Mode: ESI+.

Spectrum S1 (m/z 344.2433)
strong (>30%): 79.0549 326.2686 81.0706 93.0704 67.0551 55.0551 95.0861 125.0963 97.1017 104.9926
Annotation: Ion formula C18H34NO5+; adduct and structure open. Energy setting: 27.5.
Peaks: 55.0551: C4H7+; 67.0551: C5H7+; 79.0549: C6H7+; 81.0706: C6H9+; 93.0704: C7H9+; 95.0861: C7H11+; 97.1017: C7H13+; 125.0963: C8H13O+

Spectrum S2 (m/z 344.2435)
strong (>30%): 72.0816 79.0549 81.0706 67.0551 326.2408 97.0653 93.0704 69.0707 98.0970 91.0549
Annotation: Ion formula C18H34NO5+; adduct and structure open. Energy setting: 27.5.
Peaks: 67.0551: C5H7+; 69.0707: C5H9+; 79.0549: C6H7+; 81.0706: C6H9+; 91.0549: C7H7+; 93.0704: C7H9+; 97.0653: C6H9O+

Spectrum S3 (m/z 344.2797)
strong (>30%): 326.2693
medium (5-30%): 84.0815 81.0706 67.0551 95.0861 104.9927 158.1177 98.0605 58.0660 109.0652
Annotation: Ion formula C19H38NO4+; adduct and structure open. Energy setting: 27.5.
Peaks: 58.0660: C3H8N+; 67.0551: C5H7+; 81.0706: C6H9+; 84.0815: C5H10N+; 95.0861: C7H11+; 98.0605: C5H8NO+; 109.0652: C7H9O+; 158.1177: C8H16NO2+; 326.2693: C19H36NO3+ (H2O lost)

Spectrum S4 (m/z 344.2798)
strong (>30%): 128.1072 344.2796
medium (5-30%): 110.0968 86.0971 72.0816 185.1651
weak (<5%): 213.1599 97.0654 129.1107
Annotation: Ion formula C19H38NO4+; adduct and structure open. Energy setting: 27.5.
Peaks: 72.0816: C4H10N+; 86.0971: C5H12N+; 110.0968: C7H12N+; 128.1072: C7H14NO+; 344.2796: C19H38NO4+ precursor

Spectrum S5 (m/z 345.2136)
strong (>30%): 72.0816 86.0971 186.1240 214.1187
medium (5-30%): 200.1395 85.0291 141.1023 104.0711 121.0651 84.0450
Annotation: Likely formula C15H28N4O5 ([M+H]+, ion C15H29N4O5+). Energy setting: 27.5.
Peaks: 72.0816: C4H10N+; 84.0450: C4H6NO+; 85.0291: C4H5O2+; 86.0971: C5H12N+; 104.0711: C4H10NO2+; 121.0651: C8H9O+; 141.1023: C7H13N2O+; 186.1240: C8H16N3O2+; 200.1395: C9H18N3O2+; 214.1187: C9H16N3O3+
Structure candidates for C15H28N4O5 [M+H]+, most likely first: Asn-Val-Ile, CCC(C)C(NC(=O)C(NC(=O)C(N)CC(N)=O)C(C)C)C(=O)O 0.11; Asn-Val-Leu, CC(C)CC(NC(=O)C(NC(=O)C(N)CC(N)=O)C(C)C)C(=O)O 0.05; other 0.84

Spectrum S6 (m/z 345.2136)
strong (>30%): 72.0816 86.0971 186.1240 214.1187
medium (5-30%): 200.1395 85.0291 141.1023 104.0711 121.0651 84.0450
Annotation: Likely formula C15H28N4O5 ([M+H]+, ion C15H29N4O5+). Energy setting: 27.5.
Peaks: 72.0816: C4H10N+; 84.0450: C4H6NO+; 85.0291: C4H5O2+; 86.0971: C5H12N+; 104.0711: C4H10NO2+; 121.0651: C8H9O+; 141.1023: C7H13N2O+; 186.1240: C8H16N3O2+; 200.1395: C9H18N3O2+; 214.1187: C9H16N3O3+
Structure candidates for C15H28N4O5 [M+H]+, most likely first: Asn-Val-Ile, CCC(C)C(NC(=O)C(NC(=O)C(N)CC(N)=O)C(C)C)C(=O)O 0.11; Asn-Val-Leu, CC(C)CC(NC(=O)C(NC(=O)C(N)CC(N)=O)C(C)C)C(=O)O 0.05; other 0.84

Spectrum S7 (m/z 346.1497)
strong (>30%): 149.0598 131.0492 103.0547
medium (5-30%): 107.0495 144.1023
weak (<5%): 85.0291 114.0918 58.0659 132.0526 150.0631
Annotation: Ion formula C15H24NO8+; adduct and structure open. Energy setting: 27.5.
Peaks: 103.0547: C8H7+; 107.0495: C7H7O+; 131.0492: C9H7O+; 149.0598: C9H9O2+

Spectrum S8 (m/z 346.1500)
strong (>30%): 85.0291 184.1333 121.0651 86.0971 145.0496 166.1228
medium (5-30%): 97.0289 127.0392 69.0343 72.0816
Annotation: Ion formula C15H24NO8+; adduct and structure open. Energy setting: 27.5.
Peaks: 69.0343: C4H5O+; 85.0291: C4H5O2+; 97.0289: C5H5O2+; 121.0651: C8H9O+; 127.0392: C6H7O3+; 145.0496: C6H9O4+; 166.1228: C10H16NO+; 184.1333: C10H18NO2+

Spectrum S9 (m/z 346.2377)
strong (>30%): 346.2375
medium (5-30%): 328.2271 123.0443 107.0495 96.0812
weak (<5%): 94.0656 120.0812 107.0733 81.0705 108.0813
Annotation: Likely formula C21H31NO3 ([M+H]+, ion C21H32NO3+). Energy setting: 27.5.
Peaks: 81.0705: C6H9+; 94.0656: C6H8N+; 96.0812: C6H10N+; 107.0495: C7H7O+; 107.0733: C7H9N+•; 108.0813: C7H10N+; 120.0812: C8H10N+; 123.0443: C7H7O2+; 328.2271: C21H30NO2+ (H2O lost); 346.2375: C21H32NO3+ precursor

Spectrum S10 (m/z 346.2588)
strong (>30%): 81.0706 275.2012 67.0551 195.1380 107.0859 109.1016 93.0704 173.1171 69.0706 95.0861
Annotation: Likely formula C18H32O5 ([M+NH4]+, ion C18H36NO5+). Likely class: Fatty Acyls. Energy setting: 27.5.
Peaks: 67.0551: C5H7+; 69.0706: C5H9+; 81.0706: C6H9+; 93.0704: C7H9+; 95.0861: C7H11+; 107.0859: C8H11+; 109.1016: C8H13+; 173.1171: C9H17O3+; 275.2012: C18H27O2+ (H9NO3 lost)

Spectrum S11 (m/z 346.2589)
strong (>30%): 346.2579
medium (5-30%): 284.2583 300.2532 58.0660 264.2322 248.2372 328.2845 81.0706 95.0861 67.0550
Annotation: Likely formula C18H35NO5 ([M+H]+, ion C18H36NO5+). Energy setting: 27.5.
Peaks: 58.0660: C3H8N+; 67.0550: C5H7+; 81.0706: C6H9+; 95.0861: C7H11+; 248.2372: C17H30N+ (CH6O5 lost); 264.2322: C17H30NO+ (CH6O4 lost); 284.2583: C17H34NO2+ (CH2O3 lost); 300.2532: C17H34NO3+ (CH2O2 lost); 346.2579: C18H36NO5+ precursor
Structure candidates for C18H35NO5 [M+H]+, most likely first: CC1NC(CCC(O)CCCCCCC(O)CC(=O)O)CCC1O 0.11; CC1NC(CCCCCCCCCC(O)C(O)C(=O)O)CCC1O (in silico) 0.04; other 0.85

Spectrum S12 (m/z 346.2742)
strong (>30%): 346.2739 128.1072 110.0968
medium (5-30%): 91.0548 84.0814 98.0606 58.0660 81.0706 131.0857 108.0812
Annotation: Likely formula C22H35NO2 ([M+H]+, ion C22H36NO2+). Energy setting: 27.5.
Peaks: 58.0660: C3H8N+; 81.0706: C6H9+; 84.0814: C5H10N+; 91.0548: C7H7+; 98.0606: C5H8NO+; 108.0812: C7H10N+; 110.0968: C7H12N+; 128.1072: C7H14NO+; 131.0857: C10H11+; 346.2739: C22H36NO2+ precursor

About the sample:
Source given for the study: Pinellia ternata
Instrument: Q Exactive
Dataset: Reference metabolome of Pinellia ternata, several tissues, redundant spectra removed
